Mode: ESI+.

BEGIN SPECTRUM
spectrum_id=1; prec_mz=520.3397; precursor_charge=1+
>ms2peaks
86.0978 | 10,
104.1082 | 54 [C5H14NO+],
184.0740 | 311 [C5H15NO4P+],
313.2757 | 28 [C19H37O3+],
337.2758 | 10,
459.2500 | 61,
461.2542 | 9,
502.3302 | 112 [C26H49NO6P+ loss of H2O],
518.3239 | 117,
518.7012 | 15,
520.3405 | 999 [precursor]
END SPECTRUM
[M+H]+ of LPC 18:2, C26H50NO7P (rule-based lipid annotation). Observed at 1.5 min.

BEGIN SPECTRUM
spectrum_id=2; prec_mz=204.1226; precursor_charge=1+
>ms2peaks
60.0836 | 55,
85.0295 | 564 [C4H5O2+ acylcarnitine marker],
144.1015 | 55 [C7H14NO2+ loss of C2H4O2],
145.0492 | 111 [C6H9O4+ loss of C3H9N],
204.1232 | 999 [precursor]
END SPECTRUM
[M+H]+, C9H17NO4, C(C)(=O)OC(CC(=O)[O-])C[N+](C)(C)C, Acetylcarnitine [level 2] Shorthand CAR 2:0. Class: Lipids and lipid-like molecules > Fatty Acyls. Observed at 0.4 min.

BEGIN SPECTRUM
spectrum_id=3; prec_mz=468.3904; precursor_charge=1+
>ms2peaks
89.0607 | 104,
133.0860 | 92,
177.1118 | 110,
239.1493 | 29,
283.1761 | 894 [C12H27O7+ loss of C12H27N],
426.3602 | 359,
451.3647 | 242 [C24H51O7+ loss of NH3],
468.3906 | 999 [precursor]
END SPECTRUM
Likely formula C24H50O7 ([M+NH4]+, ion C24H54NO7+). Class: Organooxygen compounds. Confidence 0.96. Observed at 1.7 min.
Candidates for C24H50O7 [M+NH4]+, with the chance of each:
- Hexaethylene glycol monododecyl ether, CCCCCCCCCCCCOCCOCCOCCOCCOCCOCCO (0.45)
- CCCCCCCCCCC(C)OCCOCCOCCOCCOCCOCCO (in silico) (0.04)
- CCCCCCCC(CCCC)OCCOCCOCCOCCOCCOCCO (0.03)
- other (0.48)

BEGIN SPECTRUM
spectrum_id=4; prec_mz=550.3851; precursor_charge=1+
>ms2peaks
184.0735 | 830 [C5H15NO4P+],
341.3071 | 29,
477.2337 | 37,
506.3026 | 33,
506.3655 | 132,
513.8104 | 25,
532.3842 | 40,
543.3463 | 271,
550.3890 | 999 [precursor]
END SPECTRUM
Level 3: LPC 20:1 | C28H56NO7P | [M+H]+. Observed at 2.4 min.

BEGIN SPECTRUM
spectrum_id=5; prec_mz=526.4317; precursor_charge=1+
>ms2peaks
89.0601 | 48,
133.0857 | 66,
177.1115 | 62,
221.1382 | 18,
239.1486 | 16,
283.1750 | 20,
327.2021 | 519 [C14H31O8+ loss of C13H29N],
453.1257 | 25,
492.3449 | 63,
509.1851 | 68,
509.4060 | 112 [C27H57O8+ loss of NH3],
526.4326 | 999 [precursor]
END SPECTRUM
Likely formula C27H56O8 ([M+NH4]+, ion C27H60NO8+). Class: Organooxygen compounds. Confidence 0.92. Observed at 2.0 min.

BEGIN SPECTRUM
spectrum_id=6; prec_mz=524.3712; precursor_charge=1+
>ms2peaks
184.0732 | 999 [C5H15NO4P+],
489.2248 | 31,
506.3621 | 173 [C26H53NO6P+ loss of H2O],
522.7195 | 31,
524.3716 | 989 [precursor]
END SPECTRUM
Level 3: LPC 18:0 | C26H54NO7P | [M+H]+. Observed at 2.2 min.

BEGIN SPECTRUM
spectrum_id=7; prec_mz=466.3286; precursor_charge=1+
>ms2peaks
155.0096 | 11,
294.3161 | 283 [C20H40N+ loss of C3H9O6P],
312.3274 | 135 [C20H42NO+ loss of C3H7O5P],
392.2935 | 33 [C20H43NO4P+ loss of C3H6O2],
423.2859 | 13 [C21H44O6P+ loss of C2H5N],
448.3185 | 107 [C23H47NO5P+ loss of H2O],
466.3282 | 999 [precursor]
END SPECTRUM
Likely formula C23H48NO6P ([M+H]+, ion C23H49NO6P+). Class: Glycerophospholipids. Confidence 0.98. Observed at 2.9 min.

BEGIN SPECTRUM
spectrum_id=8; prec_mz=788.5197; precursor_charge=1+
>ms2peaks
166.0630 | 60 [C5H13NO3P+],
184.0737 | 999 [C5H15NO4P+],
339.2908 | 114 [C21H39O3+],
445.2714 | 44 [C23H42O6P+],
504.3457 | 203,
522.3562 | 141,
788.5151 | 58 [precursor]
END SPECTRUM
The ion is best explained as C45H75NO8P+. Observed at 1.7 min.

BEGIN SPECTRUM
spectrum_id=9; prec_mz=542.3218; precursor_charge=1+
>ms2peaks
104.1079 | 22,
184.0732 | 564 [C5H15NO4P+],
469.1161 | 66,
500.3138 | 34 [C26H47NO6P+ loss of C2H2O],
518.3250 | 530,
524.3138 | 60 [C28H47NO6P+ loss of H2O],
525.1797 | 85,
542.3248 | 999 [precursor]
END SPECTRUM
[M+H]+ of LPC 20:5, C28H48NO7P (rule-based lipid annotation). Observed at 1.0 min.

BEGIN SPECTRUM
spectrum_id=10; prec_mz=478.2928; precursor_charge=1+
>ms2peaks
337.2745 | 999 [C21H37O3+ loss of C2H8NO4P],
424.3426 | 161,
448.3418 | 172,
478.2940 | 417 [precursor]
END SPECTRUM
[M+H]+ of LPE 18:2, C23H44NO7P (rule-based lipid annotation). Observed at 1.3 min.

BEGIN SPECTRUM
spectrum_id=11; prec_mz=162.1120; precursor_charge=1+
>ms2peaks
57.0367 | 18,
58.0679 | 28,
59.0764 | 13,
60.0840 | 100,
85.0295 | 86 [C4H5O2+ loss of C3H11NO],
102.0915 | 61 [C5H12NO+ loss of C2H4O2],
103.0393 | 119 [C4H7O3+ loss of C3H9N],
162.1129 | 999 [precursor]
END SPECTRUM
The ion is C7H16NO3+. Class: Organonitrogen compounds. Confidence 1.00. Observed at 0.3 min.

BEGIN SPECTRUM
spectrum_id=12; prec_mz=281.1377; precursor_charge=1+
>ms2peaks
57.0373 | 58,
61.0313 | 46,
69.0362 | 220,
83.0508 | 46,
85.0303 | 69,
91.0423 | 36,
91.0565 | 51,
107.0868 | 331 [C8H11+ loss of C7H10O5],
111.0456 | 55,
119.0868 | 39,
129.0554 | 76 [C6H9O3+ loss of C9H12O2],
135.0809 | 999 [C9H11O+ loss of C6H10O4],
147.0651 | 165 [C6H11O4+ loss of C9H10O],
281.1394 | 519 [precursor]
END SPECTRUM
The ion is C15H21O5+. Confidence 1.00. Observed at 0.7 min.
Candidates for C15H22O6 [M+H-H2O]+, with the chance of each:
- Cc1ccc(C2OC(CO)C(O)C(C(O)CO)O2)cc1C (0.27)
- Cc1ccc(C2OCC(O)C(C(O)C(O)CO)O2)cc1C (0.09)
- Cc1ccc(C2OCC(O)C(C(O)C(O)CO)O2)c(C)c1 (0.07)
- other (0.57)

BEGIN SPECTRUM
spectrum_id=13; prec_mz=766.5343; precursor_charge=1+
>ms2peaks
184.0738 | 257 [C5H15NO4P+],
291.2327 | 25 [C19H31O2+],
550.3319 | 95 [C30H49NO6P+],
568.3420 | 454 [C30H51NO7P+ loss of C13H26O],
749.5062 | 104,
766.5350 | 999 [precursor]
END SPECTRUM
Precursor ion composition C43H77NO8P+; no structure assigned. Observed at 1.3 min.

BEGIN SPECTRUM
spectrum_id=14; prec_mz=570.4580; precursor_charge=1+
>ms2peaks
89.0610 | 38,
133.0868 | 52 [C6H13O3+],
177.1124 | 58 [C8H17O4+],
184.0743 | 49 [C9H12O4+•],
221.1382 | 19 [C10H21O5+],
327.2030 | 20 [C14H31O8+],
371.2292 | 393 [C16H35O9+ loss of C13H29N],
492.3465 | 29,
510.3585 | 283,
511.2812 | 40,
512.3658 | 59,
553.4308 | 57 [C29H61O9+ loss of NH3],
568.4177 | 16,
570.4591 | 999 [precursor]
END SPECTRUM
Likely formula C29H60O9 ([M+NH4]+, ion C29H64NO9+). Confidence 0.91. Observed at 1.9 min.
Candidates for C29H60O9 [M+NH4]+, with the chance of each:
- CCCCCCCCCCCC(C)OCCOCCOCCOCCOCCOCCOCCOCCO (0.23)
- CCCCCCCCCCCCCOCCOCCOCCOCCOCCOCCOCCOCCO (0.06)
- CCCCCCC(CCCCCC)OCCOCCOCCOCCOCCOCCOCCOCCO (in silico) (0.03)
- other (0.68)

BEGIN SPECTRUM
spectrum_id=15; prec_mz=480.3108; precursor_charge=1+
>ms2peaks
313.2747 | 158 [C19H37O3+ loss of C4H10NO4P],
339.2905 | 999 [C21H39O3+ loss of C2H8NO4P],
436.2830 | 56 [C21H43NO6P+ loss of C2H4O],
454.2936 | 206 [C21H45NO7P+ loss of C2H2],
462.2962 | 70 [C23H45NO6P+ loss of H2O],
480.3081 | 577 [precursor]
END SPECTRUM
Lipid: LPE 18:1 (C23H46NO7P, [M+H]+). Observed at 1.7 min.

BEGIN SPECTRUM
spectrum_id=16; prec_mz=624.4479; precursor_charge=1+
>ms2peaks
165.0911 | 346 [C10H13O2+],
431.3893 | 999 [C29H51O2+ loss of C6H11NO6],
607.4216 | 150 [C35H59O8+ loss of NH3],
624.4477 | 510 [precursor]
END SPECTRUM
Likely formula C35H58O8 ([M+NH4]+, ion C35H62NO8+). Confidence 1.00. Observed at 3.1 min.
Candidates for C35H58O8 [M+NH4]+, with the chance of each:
- Cc1c(C)c2c(c(C)c1OC1OC(C(=O)O)C(O)C(O)C1O)CCC(C)(CCCC(C)CCCC(C)CCCC(C)C)O2 (in silico) (0.23)
- other (0.77)

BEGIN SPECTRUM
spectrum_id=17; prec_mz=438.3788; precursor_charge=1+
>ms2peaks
89.0600 | 107,
133.0854 | 121,
177.1108 | 63,
195.1214 | 34,
217.0180 | 108,
239.1489 | 999 [C10H23O6+ loss of C13H29N],
421.3529 | 406 [C23H49O6+ loss of NH3],
438.3794 | 668 [precursor]
END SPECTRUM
Likely formula C23H48O6 ([M+NH4]+, ion C23H52NO6+). Class: Organooxygen compounds. Confidence 0.97. Observed at 2.1 min.
Candidates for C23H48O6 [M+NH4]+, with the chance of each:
- 2-[2-[2-[2-(2-tridecoxyethoxy)ethoxy]ethoxy]ethoxy]ethanol, CCCCCCCCCCCCCOCCOCCOCCOCCOCCO (0.20)
- CCCCCCCCCCCC(C)OCCOCCOCCOCCOCCO (in silico) (0.08)
- CC(C)CC(C)CCCC(C)CCOCCOCCOCCOCCOCCO (0.03)
- other (0.69)

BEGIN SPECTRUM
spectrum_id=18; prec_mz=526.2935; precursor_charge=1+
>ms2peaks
385.2744 | 999 [C25H37O3+ loss of C2H8NO4P],
457.2349 | 95 [C23H38O7P+ loss of C4H7N],
494.3228 | 135,
512.3347 | 98,
516.3058 | 214,
526.2957 | 681 [precursor]
END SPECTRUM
Level 3: LPE 22:6 | C27H44NO7P | [M+H]+. Observed at 1.2 min.

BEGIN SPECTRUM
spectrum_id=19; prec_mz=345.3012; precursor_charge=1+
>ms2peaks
57.0732 | 57,
71.0878 | 49,
85.1030 | 33,
95.0867 | 36,
253.2531 | 285 [C17H33O+ loss of C3H8O3],
271.2637 | 67 [C17H35O2+ loss of C3H6O2],
283.2638 | 575 [C18H35O2+ loss of C2H6O2],
327.2906 | 999 [C20H39O3+ loss of H2O],
345.3009 | 200 [precursor]
END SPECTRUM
The ion is C20H41O4+. Class: Glycerolipids. Confidence 0.99. Observed at 3.1 min.

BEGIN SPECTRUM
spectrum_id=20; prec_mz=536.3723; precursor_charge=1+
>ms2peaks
104.1080 | 28 [C5H14NO+],
184.0728 | 266 [C5H15NO4P+],
295.1925 | 37,
313.2048 | 202,
331.2149 | 33,
371.0565 | 25,
377.1996 | 27,
377.2664 | 99,
447.2870 | 33 [C23H44O6P+ loss of C4H11NO],
464.3152 | 43 [C23H47NO6P+ loss of C4H8O],
506.3618 | 307 [C26H53NO6P+ loss of CH2O],
506.4402 | 24,
518.3566 | 78,
536.3698 | 999 [precursor]
END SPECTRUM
Level 3: LPC 19:1 | C27H54NO7P | [M+H]+. Observed at 2.2 min.

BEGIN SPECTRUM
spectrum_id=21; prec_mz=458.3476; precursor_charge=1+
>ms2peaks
89.0611 | 46,
133.0859 | 54,
165.0908 | 114 [C10H13O2+],
209.1179 | 60 [C12H17O3+],
217.0183 | 318,
247.2058 | 63 [C17H27O+],
291.2321 | 83,
315.1811 | 544 [C16H27O6+ loss of C9H21N],
411.0470 | 47,
441.3221 | 999 [C25H45O6+ loss of NH3],
458.3486 | 855 [precursor]
END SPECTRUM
Likely formula C25H44O6 ([M+NH4]+, ion C25H48NO6+). Class: Benzene and substituted derivatives. Confidence 0.98. Observed at 1.5 min.
Candidates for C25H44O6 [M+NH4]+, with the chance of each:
- CCCCCCC(C)(C)c1ccc(OCCOCCOCCOCCOCCO)cc1 (0.50)
- CCCCCCCCCc1ccc(OCCOCCOCCOCCOCCO)cc1 (0.06)
- CCC(C)CCC(CC)c1ccc(OCCOCCOCCOCCOCCO)cc1 (0.04)
- CCCCCC(C)(CC)c1ccc(OCCOCCOCCOCCOCCO)cc1 (0.04)
- other (0.36)

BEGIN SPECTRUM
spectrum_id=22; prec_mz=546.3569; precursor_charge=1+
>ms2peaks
86.0981 | 11,
104.1077 | 52 [C5H14NO+],
184.0735 | 315 [C5H15NO4P+],
387.2908 | 38 [C25H39O3+ loss of C3H14NO4P],
528.3438 | 143 [C28H51NO6P+ loss of H2O],
544.6328 | 16,
546.3557 | 999 [precursor]
END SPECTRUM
Lipid: LPC 20:3 (C28H52NO7P, [M+H]+). Observed at 1.6 min.

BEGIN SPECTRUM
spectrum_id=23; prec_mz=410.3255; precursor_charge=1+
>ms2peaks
149.0236 | 80 [C8H5O3+],
195.1390 | 34,
215.1786 | 32,
243.2110 | 32,
247.1670 | 31,
321.2578 | 33,
339.2686 | 96 [C24H35O+ loss of H9NO3],
357.2775 | 999 [C24H37O2+ loss of 2 H2O + NH3],
375.2885 | 118 [C24H39O3+ loss of H2O + NH3],
410.3258 | 168 [precursor]
END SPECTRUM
[M+NH4]+ of C24H40O4: ChenoDeoxyCholic acid, CC(CCC(=O)O)C1CCC2C3C(O)CC4CC(O)CCC4(C)C3CCC12C, or an isomer much like it. Confidence 0.95. Observed at 0.7 min.
Candidates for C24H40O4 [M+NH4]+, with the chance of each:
- Deoxycholic acid, CC(CCC(=O)O)C1CCC2C3CCC4CC(O)CCC4(C)C3CC(O)C12C (0.30)
- ChenoDeoxyCholic acid, CC(CCC(=O)O)C1CCC2C3C(O)CC4CC(O)CCC4(C)C3CCC12C (0.11)
- Hyodeoxycholic acid, CC(CCC(=O)O)C1CCC2C3CC(O)C4CC(O)CCC4(C)C3CCC12C (0.09)
- 11beta,12beta-Dihydroxy-5beta-cholan-24-oic Acid, CC(CCC(=O)O)C1CCC2C3CCC4CCCCC4(C)C3C(O)C(O)C12C (0.05)
- CC(CCC(=O)O)C1CCC2C3CCC4CC(O)CCC4(C)C3C(O)CC12C (0.05)
- other (0.40)

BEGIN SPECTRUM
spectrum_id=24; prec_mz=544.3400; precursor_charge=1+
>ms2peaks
104.1078 | 34 [C5H14NO+],
184.0737 | 271 [C5H15NO4P+],
475.2238 | 41,
485.2582 | 10,
502.3307 | 14 [C26H49NO6P+ loss of C2H2O],
520.3411 | 91,
526.3304 | 69 [C28H49NO6P+ loss of H2O],
534.2972 | 136,
542.6270 | 10,
544.3411 | 999 [precursor]
END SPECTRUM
Fragments are those of a lysophosphatidylcholine. Mass fits LPC 20:4, C28H50NO7P, as [M+H]+. Observed at 1.5 min.

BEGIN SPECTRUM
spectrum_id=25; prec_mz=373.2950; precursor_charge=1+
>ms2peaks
55.0535 | 35,
69.0702 | 45 [C5H9+],
83.0847 | 37,
95.0862 | 45 [C7H11+],
97.1000 | 38,
113.0952 | 44,
133.1003 | 62,
147.1206 | 33,
245.2267 | 42 [C18H29+ loss of C3H12O5],
253.2523 | 128 [C17H33O+ loss of C4H8O4],
281.2466 | 124 [C18H33O2+ loss of C3H8O3],
299.2650 | 176,
355.2845 | 999 [C21H39O4+ loss of H2O],
355.3080 | 128
END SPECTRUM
The ion is C21H41O5+. Confidence 0.94. Observed at 1.3 min.

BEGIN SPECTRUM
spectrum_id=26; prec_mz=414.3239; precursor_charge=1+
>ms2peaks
57.0727 | 46,
71.0881 | 45,
85.1020 | 45 [C6H13+],
89.0603 | 84,
121.0649 | 33,
133.0849 | 52,
147.0792 | 45,
165.0907 | 217 [C10H13O2+],
177.1103 | 52,
183.1000 | 34,
271.1547 | 999 [C14H23O5+ loss of C9H21N],
291.2353 | 46,
397.2959 | 901 [C23H41O5+ loss of NH3],
414.3237 | 385 [precursor]
END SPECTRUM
Likely formula C23H40O5 ([M+NH4]+, ion C23H44NO5+). Confidence 0.99. Observed at 1.5 min.
Candidates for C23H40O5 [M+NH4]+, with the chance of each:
- CCCCCCC(C)(C)c1ccc(OCCOCCOCCOCCO)cc1 (0.43)
- nonoxynol 4, CCCCCCCCCc1ccc(OCCOCCOCCOCCO)cc1 (0.14)
- CCCCCC(C)(CC)c1ccc(OCCOCCOCCOCCO)cc1 (0.03)
- other (0.40)

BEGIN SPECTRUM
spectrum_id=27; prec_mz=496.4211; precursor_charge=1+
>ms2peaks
89.0608 | 69,
133.0854 | 83,
177.1118 | 93,
184.0735 | 63,
239.1490 | 24,
283.1765 | 781 [C12H27O7+],
321.2111 | 96,
339.2224 | 144,
479.3956 | 213 [C26H55O7+ loss of NH3],
496.4224 | 999 [precursor]
END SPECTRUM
Likely formula C26H54O7 ([M+NH4]+, ion C26H58NO7+). Class: Organooxygen compounds. Confidence 0.97. Observed at 2.5 min.
Candidates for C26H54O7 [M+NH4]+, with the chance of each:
- 3,6,9,12,15,18-Hexaoxadotriacontan-1-ol, CCCCCCCCCCCCCCOCCOCCOCCOCCOCCOCCO (0.30)
- CCCCCCCCCCCCC(C)OCCOCCOCCOCCOCCOCCO (in silico) (0.07)
- other (0.63)

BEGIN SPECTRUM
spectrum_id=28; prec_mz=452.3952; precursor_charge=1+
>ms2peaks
89.0607 | 89,
133.0860 | 95,
177.1117 | 61,
195.1227 | 33,
239.1494 | 999 [C10H23O6+],
435.3687 | 400 [C24H51O6+ loss of NH3],
452.3954 | 642 [precursor]
END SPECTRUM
Likely formula C24H50O6 ([M+NH4]+, ion C24H54NO6+). Class: Organooxygen compounds. Confidence 0.98. Observed at 2.5 min.
Candidates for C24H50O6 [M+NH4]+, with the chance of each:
- CCCCCCCCCCCCCCOCCOCCOCCOCCOCCO (0.43)
- CCCCCCCCCCCCC(C)OCCOCCOCCOCCOCCO (in silico) (0.05)
- other (0.52)

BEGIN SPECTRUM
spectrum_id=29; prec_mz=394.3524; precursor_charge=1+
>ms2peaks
89.0599 | 125,
133.0853 | 97,
151.0948 | 38,
177.1111 | 55,
195.1221 | 999 [C8H19O5+ loss of C13H29N],
377.3263 | 442 [C21H45O5+ loss of NH3],
394.3527 | 192 [precursor]
END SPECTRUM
Likely formula C21H44O5 ([M+NH4]+, ion C21H48NO5+). Class: Organooxygen compounds. Confidence 0.95. Observed at 2.1 min.
Candidates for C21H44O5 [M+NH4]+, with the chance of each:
- 2-[2-[2-(2-tridecoxyethoxy)ethoxy]ethoxy]ethanol, CCCCCCCCCCCCCOCCOCCOCCOCCO (0.26)
- 2-[2-[2-[2-(11-methyldodecoxy)ethoxy]ethoxy]ethoxy]ethanol, CC(C)CCCCCCCCCCOCCOCCOCCOCCO (0.03)
- other (0.71)

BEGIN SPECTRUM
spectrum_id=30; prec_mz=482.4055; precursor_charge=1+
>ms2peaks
89.0603 | 81,
133.0858 | 91,
177.1117 | 92,
239.1490 | 25,
283.1759 | 771 [C12H27O7+ loss of C13H29N],
465.3800 | 241 [C25H53O7+ loss of NH3],
482.4064 | 999 [precursor]
END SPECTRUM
Likely formula C25H52O7 ([M+NH4]+, ion C25H56NO7+). Class: Organooxygen compounds. Confidence 0.94. Observed at 2.1 min.
Candidates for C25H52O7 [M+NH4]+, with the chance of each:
- CCCCCCCCCCCCCOCCOCCOCCOCCOCCOCCO (0.22)
- CCCCCCCCCCCC(C)OCCOCCOCCOCCOCCOCCO (in silico) (0.10)
- other (0.68)

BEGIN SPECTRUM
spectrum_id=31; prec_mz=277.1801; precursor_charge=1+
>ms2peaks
57.0734 | 48,
144.0953 | 53,
147.0794 | 42,
159.0800 | 122 [C11H11O+ loss of C6H14O2],
159.1162 | 207 [C12H15+ loss of C5H10O3],
161.0961 | 84 [C11H13O+ loss of C6H12O2],
177.0892 | 86,
179.1063 | 133 [C11H15O2+ loss of C6H10O],
183.1162 | 93 [C14H15+ loss of C3H10O3],
201.1283 | 42 [C14H17O+ loss of C3H8O2],
217.1579 | 120 [C15H21O+ loss of C2H4O2],
221.1173 | 96 [C13H17O3+ loss of C4H8],
235.1694 | 567 [C15H23O2+ loss of C2H2O],
277.1793 | 999 [precursor]
END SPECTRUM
The ion is C17H25O3+. Confidence 0.99. Observed at 1.0 min.

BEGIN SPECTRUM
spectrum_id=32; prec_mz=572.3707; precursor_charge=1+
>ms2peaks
184.0736 | 563 [C5H15NO4P+],
478.3280 | 23 [C24H49NO6P+ loss of C6H6O],
496.3410 | 234 [C24H51NO7P+ loss of C6H4],
501.2349 | 24,
554.3663 | 51,
560.3105 | 110,
560.4167 | 25,
572.3712 | 999 [precursor]
END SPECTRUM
Likely formula C30H54NO7P ([M+H]+, ion C30H55NO7P+). Confidence 0.91. Observed at 1.6 min.

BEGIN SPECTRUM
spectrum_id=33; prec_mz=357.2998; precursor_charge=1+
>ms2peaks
69.0717 | 41,
81.0714 | 42,
83.0869 | 40,
95.0866 | 49 [C7H11+],
121.1011 | 54 [C9H13+],
135.1168 | 103 [C10H15+],
149.1322 | 88 [C11H17+],
163.1483 | 47 [C12H19+ loss of C9H22O4],
165.1639 | 38,
247.2426 | 461 [C18H31+ loss of C3H10O4],
265.2534 | 937 [C18H33O+ loss of C3H8O3],
283.2642 | 143 [C18H35O2+ loss of C3H6O2],
339.2910 | 999 [C21H39O3+ loss of H2O],
357.3008 | 828 [precursor]
END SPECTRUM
The ion is C21H41O4+. Confidence 1.00. Observed at 2.8 min.

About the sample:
Sample origin: Mus musculus
Time: 10.1 months of age
Treatment: Mediterranean diet (maternal)
Method: QTOF positive mode
Material: plasma
Study: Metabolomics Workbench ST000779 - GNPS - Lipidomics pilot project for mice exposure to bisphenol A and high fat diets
Tags: Metabolomics Workbench, ST000779, MS analysis
